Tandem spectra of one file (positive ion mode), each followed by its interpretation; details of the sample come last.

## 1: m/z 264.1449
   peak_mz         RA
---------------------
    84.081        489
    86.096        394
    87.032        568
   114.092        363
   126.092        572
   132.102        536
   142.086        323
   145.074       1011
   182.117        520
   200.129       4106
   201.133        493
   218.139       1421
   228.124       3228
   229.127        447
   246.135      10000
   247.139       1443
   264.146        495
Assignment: C11H22NO6+; most likely C11H21NO6 as [M+H]+. No structure assigned. RT 0.5 min.
Ranked candidates for C11H21NO6 [M+H]+: CC(C)CC(NCC(=O)C(O)C(O)CO)C(=O)O, p=19% | CC(C)CC(NCC1(O)OCC(O)C1O)C(=O)O (in silico), p=11% | CCC(C)C(NCC(=O)C(O)C(O)CO)C(=O)O, p=4% | none of these, p=66%
Fragment ions: 264.146 C11H22NO6+ precursor | 246.135 C11H20NO5+ (loss of H2O) | 228.124 C11H18NO4+ (loss of 2 H2O) | 218.139 C10H20NO4+ (loss of CH2O2) | 200.129 C10H18NO3+ (loss of CH2O2 + H2O) | 182.117 C10H16NO2+ (loss of CH6O4) | 132.102 C6H14NO2+ (loss of C5H8O4) | 126.092 C7H12NO+ (loss of C4H10O5) | 84.081 C5H10N+ (loss of C6H12O6)

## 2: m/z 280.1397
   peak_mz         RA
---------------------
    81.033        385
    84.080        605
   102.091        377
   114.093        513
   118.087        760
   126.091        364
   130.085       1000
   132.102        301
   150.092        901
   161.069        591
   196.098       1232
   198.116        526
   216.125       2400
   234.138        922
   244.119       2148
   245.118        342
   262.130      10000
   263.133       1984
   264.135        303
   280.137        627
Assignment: C11H22NO7+; most likely C11H21NO7 as [M+H]+. No structure assigned. Class: Carboxylic acids and derivatives. RT 0.5 min.
Ranked candidates for C11H21NO7 [M+H]+: N-(1-Deoxy-1-fructosyl)valine, CC(C)C(NCC1(O)OC(CO)C(O)C1O)C(=O)O, p=15% | CC(C)C(NCC(=O)C(O)C(O)C(O)CO)C(=O)O, p=8% | N-(1-deoxy-fructopyranos-1-yl)-valine betaine, CC(C)C(NCC1(O)OCC(O)C(O)C1O)C(=O)O, p=7% | none of these, p=70%
Fragment ions: 280.137 C11H22NO7+ precursor | 262.130 C11H20NO6+ (loss of H2O) | 244.119 C11H18NO5+ (loss of 2 H2O) | 196.098 C10H14NO3+ (loss of CH8O4) | 150.092 C9H12NO+ (loss of C2H10O6) | 84.080 C5H10N+ (loss of C6H12O7)

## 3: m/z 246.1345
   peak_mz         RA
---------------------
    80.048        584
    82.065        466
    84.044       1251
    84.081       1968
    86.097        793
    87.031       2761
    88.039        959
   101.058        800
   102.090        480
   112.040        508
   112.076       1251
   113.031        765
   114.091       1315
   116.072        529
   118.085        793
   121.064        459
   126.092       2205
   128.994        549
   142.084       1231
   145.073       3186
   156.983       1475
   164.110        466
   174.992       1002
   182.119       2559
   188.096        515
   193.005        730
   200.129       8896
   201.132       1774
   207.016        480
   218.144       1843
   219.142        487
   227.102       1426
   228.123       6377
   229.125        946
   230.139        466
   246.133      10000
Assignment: The ion is C11H20NO5+. RT 0.5 min.
Fragment ions: 246.133 C11H20NO5+ precursor | 228.123 C11H18NO4+ (loss of H2O) | 200.129 C10H18NO3+ (loss of CH2O2) | 126.092 C7H12NO+ (loss of C4H8O4) | 114.091 C6H12NO+ (loss of C5H8O4) | 112.076 C6H10NO+ (loss of C5H10O4) | 112.040 C5H6NO2+ (loss of C6H14O3) | 88.039 C3H6NO2+ (loss of C8H14O3) | 86.097 C5H12N+ (loss of C6H8O5) | 84.081 C5H10N+ (loss of C6H10O5) | 84.044 C4H6NO+ (loss of C7H14O4) | 82.065 C5H8N+ (loss of C6H12O5)

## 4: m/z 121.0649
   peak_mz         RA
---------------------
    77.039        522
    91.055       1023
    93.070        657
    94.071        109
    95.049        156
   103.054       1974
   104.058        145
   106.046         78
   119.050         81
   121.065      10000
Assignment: The ion is C8H9O+. RT 0.5 min.
Fragment ions: 121.065 C8H9O+ precursor | 103.054 C8H7+ (loss of H2O) | 95.049 C6H7O+ (loss of C2H2) | 93.070 C7H9+ (loss of CO) | 91.055 C7H7+ (loss of CH2O) | 77.039 C6H5+ (loss of C2H4O)

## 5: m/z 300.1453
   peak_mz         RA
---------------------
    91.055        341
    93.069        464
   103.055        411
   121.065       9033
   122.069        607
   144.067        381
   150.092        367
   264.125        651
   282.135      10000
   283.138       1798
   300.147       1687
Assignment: C14H22NO6+; most likely C14H21NO6 as [M+H]+. No structure assigned. RT 0.6 min.
Ranked candidates for C14H21NO6 [M+H]+: Oc1ccc(CCNCC2(O)OCC(O)C(O)C2O)cc1 (in silico), p=6% | OCC1OC(O)(CNCCc2ccc(O)cc2)C(O)C1O (in silico), p=5% | none of these, p=89%
Fragment ions: 300.147 C14H22NO6+ precursor | 282.135 C14H20NO5+ (loss of H2O) | 121.065 C8H9O+ (loss of C6H13NO5) | 103.055 C8H7+ (loss of C6H15NO6)

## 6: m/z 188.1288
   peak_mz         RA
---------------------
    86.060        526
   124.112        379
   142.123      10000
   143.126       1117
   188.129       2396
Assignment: C9H18NO3+; most likely C9H17NO3 as [M+H]+. No structure assigned. RT 0.6 min.
Ranked candidates for C9H17NO3 [M+H]+: 1-butyl-4-hydroxypyrrolidine-2-carboxylic acid, CCCCN1CC(O)CC1C(=O)O, p=7% | 4-methyl-2-(2-oxopropylamino)pentanoic acid, CC(=O)CNC(CC(C)C)C(=O)O, p=7% | 4-hydroxy-1-(2-methylpropyl)pyrrolidine-2-carboxylic acid, CC(C)CN1CC(O)CC1C(=O)O, p=5% | none of these, p=81%
Fragment ions: 188.129 C9H18NO3+ precursor | 142.123 C8H16NO+ (loss of CH2O2) | 86.060 C4H8NO+ (loss of C5H10O2)

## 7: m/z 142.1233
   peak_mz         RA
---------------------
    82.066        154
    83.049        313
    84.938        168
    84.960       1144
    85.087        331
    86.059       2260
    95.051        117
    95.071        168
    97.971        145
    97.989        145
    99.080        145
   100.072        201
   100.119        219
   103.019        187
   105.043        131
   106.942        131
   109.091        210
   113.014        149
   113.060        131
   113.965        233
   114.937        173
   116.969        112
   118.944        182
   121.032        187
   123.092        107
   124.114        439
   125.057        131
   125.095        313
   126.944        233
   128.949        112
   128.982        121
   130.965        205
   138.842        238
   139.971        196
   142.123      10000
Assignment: The ion is C8H16NO+. RT 0.7 min.
Fragment ions: 142.123 C8H16NO+ precursor | 125.095 C8H13O+ (loss of NH3) | 99.080 C6H11O+ (loss of C2H5N) | 86.059 C4H8NO+ (loss of C4H8) | 83.049 C5H7O+ (loss of C3H9N) | 82.066 C5H8N+ (loss of C3H8O)

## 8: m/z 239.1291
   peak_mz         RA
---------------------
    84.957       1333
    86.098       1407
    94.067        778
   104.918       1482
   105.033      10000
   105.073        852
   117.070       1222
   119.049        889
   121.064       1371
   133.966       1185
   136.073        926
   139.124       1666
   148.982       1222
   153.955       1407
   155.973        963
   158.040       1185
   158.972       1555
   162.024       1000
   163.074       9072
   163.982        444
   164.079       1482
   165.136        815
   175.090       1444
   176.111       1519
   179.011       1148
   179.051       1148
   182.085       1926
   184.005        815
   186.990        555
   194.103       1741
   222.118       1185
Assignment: Unknown. RT 0.9 min.

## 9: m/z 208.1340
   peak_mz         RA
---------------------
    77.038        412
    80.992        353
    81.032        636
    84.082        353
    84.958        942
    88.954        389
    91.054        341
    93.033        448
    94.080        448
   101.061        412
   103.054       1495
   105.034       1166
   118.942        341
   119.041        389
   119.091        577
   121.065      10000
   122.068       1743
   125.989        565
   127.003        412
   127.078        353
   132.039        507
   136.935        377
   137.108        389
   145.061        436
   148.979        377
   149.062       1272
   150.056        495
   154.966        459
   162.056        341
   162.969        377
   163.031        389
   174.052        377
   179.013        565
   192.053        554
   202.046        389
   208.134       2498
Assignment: The ion is C12H18NO2+. RT 0.9 min.
Fragment ions: 208.134 C12H18NO2+ precursor | 121.065 C8H9O+ (loss of C4H9NO) | 105.034 C7H5O+ (loss of C5H13NO) | 103.054 C8H7+ (loss of C4H11NO2) | 93.033 C6H5O+ (loss of C6H13NO)

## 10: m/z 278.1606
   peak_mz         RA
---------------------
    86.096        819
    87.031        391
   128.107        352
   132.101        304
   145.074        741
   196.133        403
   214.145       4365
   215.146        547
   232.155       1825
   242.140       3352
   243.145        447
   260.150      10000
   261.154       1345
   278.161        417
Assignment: C12H24NO6+; most likely C12H23NO6 as [M+H]+. No structure assigned. RT 1.2 min.
Fragment ions: 278.161 C12H24NO6+ precursor | 260.150 C12H22NO5+ (loss of H2O) | 242.140 C12H20NO4+ (loss of 2 H2O) | 232.155 C11H22NO4+ (loss of CH2O2) | 214.145 C11H20NO3+ (loss of CH2O2 + H2O) | 196.133 C11H18NO2+ (loss of CH6O4) | 86.096 C5H12N+ (loss of C7H12O6)

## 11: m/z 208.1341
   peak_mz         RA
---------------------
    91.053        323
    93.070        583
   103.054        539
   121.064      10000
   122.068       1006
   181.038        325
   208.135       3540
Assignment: The ion is C12H18NO2+. RT 1.5 min.
Fragment ions: 208.135 C12H18NO2+ precursor | 121.064 C8H9O+ (loss of C4H9NO) | 103.054 C8H7+ (loss of C4H11NO2) | 93.070 C7H9+ (loss of C5H9NO2)

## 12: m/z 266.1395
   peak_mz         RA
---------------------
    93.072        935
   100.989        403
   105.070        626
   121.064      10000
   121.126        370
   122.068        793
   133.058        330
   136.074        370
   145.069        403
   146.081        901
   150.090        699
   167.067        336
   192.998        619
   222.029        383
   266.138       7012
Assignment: The ion is C14H20NO4+. RT 1.9 min.
Fragment ions: 266.138 C14H20NO4+ precursor | 146.081 C6H12NO3+ (loss of C8H8O) | 121.064 C8H9O+ (loss of C6H11NO3) | 105.070 C8H9+ (loss of C6H11NO4)

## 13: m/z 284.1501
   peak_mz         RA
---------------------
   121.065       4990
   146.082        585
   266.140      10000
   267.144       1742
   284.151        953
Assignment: C14H22NO5+; most likely C14H21NO5 as [M+H]+. No structure assigned. RT 2.1 min.
Fragment ions: 284.151 C14H22NO5+ precursor | 266.140 C14H20NO4+ (loss of H2O) | 146.082 C6H12NO3+ (loss of C8H10O2) | 121.065 C8H9O+ (loss of C6H13NO4)

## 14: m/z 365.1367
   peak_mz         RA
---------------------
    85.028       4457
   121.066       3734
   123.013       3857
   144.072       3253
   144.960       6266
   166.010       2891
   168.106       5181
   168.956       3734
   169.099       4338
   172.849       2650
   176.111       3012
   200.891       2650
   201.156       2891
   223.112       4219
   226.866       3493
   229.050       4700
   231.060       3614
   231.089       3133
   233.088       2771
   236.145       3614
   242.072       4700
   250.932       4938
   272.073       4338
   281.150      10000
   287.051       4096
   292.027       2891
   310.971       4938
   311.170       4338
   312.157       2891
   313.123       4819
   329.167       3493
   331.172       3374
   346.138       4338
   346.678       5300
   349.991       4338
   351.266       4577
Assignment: No annotation. RT 2.2 min.

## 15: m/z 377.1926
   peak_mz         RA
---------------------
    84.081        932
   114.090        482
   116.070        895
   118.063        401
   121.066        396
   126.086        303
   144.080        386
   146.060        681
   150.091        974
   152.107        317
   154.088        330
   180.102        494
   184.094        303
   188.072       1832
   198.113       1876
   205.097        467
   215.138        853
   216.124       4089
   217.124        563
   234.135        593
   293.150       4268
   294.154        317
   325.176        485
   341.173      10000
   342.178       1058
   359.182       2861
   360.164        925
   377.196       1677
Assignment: C16H29N2O8+; most likely C16H28N2O8 as [M+H]+. No structure assigned. RT 2.5 min.
Fragment ions: 377.196 C16H29N2O8+ precursor | 359.182 C16H27N2O7+ (loss of H2O) | 341.173 C16H25N2O6+ (loss of 2 H2O) | 293.150 C15H21N2O4+ (loss of CH8O4) | 234.135 C10H20NO5+ (loss of C6H9NO3) | 216.124 C10H18NO4+ (loss of C6H11NO4) | 205.097 C11H13N2O2+ (loss of C5H16O6) | 198.113 C10H16NO3+ (loss of C6H13NO5) | 180.102 C10H14NO2+ (loss of C6H15NO6) | 150.091 C9H12NO+ | 146.060 C9H8NO+ | 116.070 C5H10NO2+ | 84.081 C5H10N+

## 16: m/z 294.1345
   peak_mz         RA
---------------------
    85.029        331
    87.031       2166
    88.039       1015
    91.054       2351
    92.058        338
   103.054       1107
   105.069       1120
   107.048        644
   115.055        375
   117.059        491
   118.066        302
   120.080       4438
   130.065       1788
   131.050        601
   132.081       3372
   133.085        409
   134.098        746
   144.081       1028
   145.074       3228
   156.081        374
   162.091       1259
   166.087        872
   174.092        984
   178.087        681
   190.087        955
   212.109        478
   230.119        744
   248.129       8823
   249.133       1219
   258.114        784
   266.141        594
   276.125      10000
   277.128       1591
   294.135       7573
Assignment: The ion is C15H20NO5+. RT 2.6 min.
Fragment ions: 294.135 C15H20NO5+ precursor | 276.125 C15H18NO4+ (loss of H2O) | 248.129 C14H18NO3+ (loss of CH2O2) | 190.087 C11H12NO2+ (loss of C4H8O3) | 178.087 C10H12NO2+ (loss of C5H8O3) | 174.092 C11H12NO+ (loss of C4H8O4) | 166.087 C9H12NO2+ (loss of C6H8O3) | 162.091 C10H12NO+ (loss of C5H8O4) | 144.081 C10H10N+ (loss of C5H10O5) | 132.081 C9H10N+ (loss of C6H10O5) | 131.050 C9H7O+ (loss of C6H13NO4) | 130.065 C9H8N+ (loss of C6H12O5) | 120.080 C8H10N+ (loss of C7H10O5) | 105.069 C8H9+ (loss of C7H11NO5) | 103.054 C8H7+ (loss of C7H13NO5) | 91.054 C7H7+ | 88.039 C3H6NO2+

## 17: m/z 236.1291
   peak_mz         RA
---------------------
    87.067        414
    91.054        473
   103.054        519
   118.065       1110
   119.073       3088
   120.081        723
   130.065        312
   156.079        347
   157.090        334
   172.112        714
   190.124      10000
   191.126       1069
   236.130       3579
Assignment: C13H18NO3+; most likely C13H17NO3 as [M+H]+. No structure assigned. Class: Carboxylic acids and derivatives. RT 2.6 min.
Ranked candidates for C13H17NO3 [M+H]+: CC(=O)C(C)NC(Cc1ccccc1)C(=O)O (in silico), p=19% | none of these, p=81%
Fragment ions: 236.130 C13H18NO3+ precursor | 190.124 C12H16NO+ (loss of CH2O2) | 172.112 C12H14N+ (loss of CH2O2 + H2O) | 120.081 C8H10N+ (loss of C5H8O3) | 119.073 C8H9N+• | 118.065 C8H8N+ (loss of C5H10O3) | 103.054 C8H7+ (loss of C5H11NO3) | 91.054 C7H7+ (loss of C6H11NO3)

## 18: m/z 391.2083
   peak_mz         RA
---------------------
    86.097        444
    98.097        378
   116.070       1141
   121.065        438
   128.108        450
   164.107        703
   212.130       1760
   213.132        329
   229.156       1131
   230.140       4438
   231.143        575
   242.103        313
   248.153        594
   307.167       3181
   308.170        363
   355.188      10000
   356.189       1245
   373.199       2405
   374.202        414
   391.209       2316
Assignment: C17H31N2O8+; most likely C17H30N2O8 as [M+H]+. No structure assigned. Class: Carboxylic acids and derivatives. RT 2.7 min.
Ranked candidates for C17H30N2O8 [M+H]+: CC(C)CC(NCC(=O)C(O)C(O)C(O)CO)C(=O)N1CCCC1C(=O)O (in silico), p=15% | none of these, p=85%
Fragment ions: 391.209 C17H31N2O8+ precursor | 355.188 C17H27N2O6+ (loss of 2 H2O) | 230.140 C11H20NO4+ (loss of C6H11NO4) | 229.156 C11H21N2O3+ (loss of C6H10O5) | 164.107 C10H14NO+ | 128.108 C7H14NO+ | 121.065 C8H9O+ | 116.070 C5H10NO2+ | 86.097 C5H12N+

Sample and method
Source: Homo sapiens
Mass spectrometer: maXis
Preparation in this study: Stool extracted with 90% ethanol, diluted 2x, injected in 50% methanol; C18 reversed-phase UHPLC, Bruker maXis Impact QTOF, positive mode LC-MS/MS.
Treatment: antibiotic use: <1 week
Material: stool
Cesarean delivery: No
Extract: 90% ethanol
Clinical group: rotavirus vaccine non-responder
Title: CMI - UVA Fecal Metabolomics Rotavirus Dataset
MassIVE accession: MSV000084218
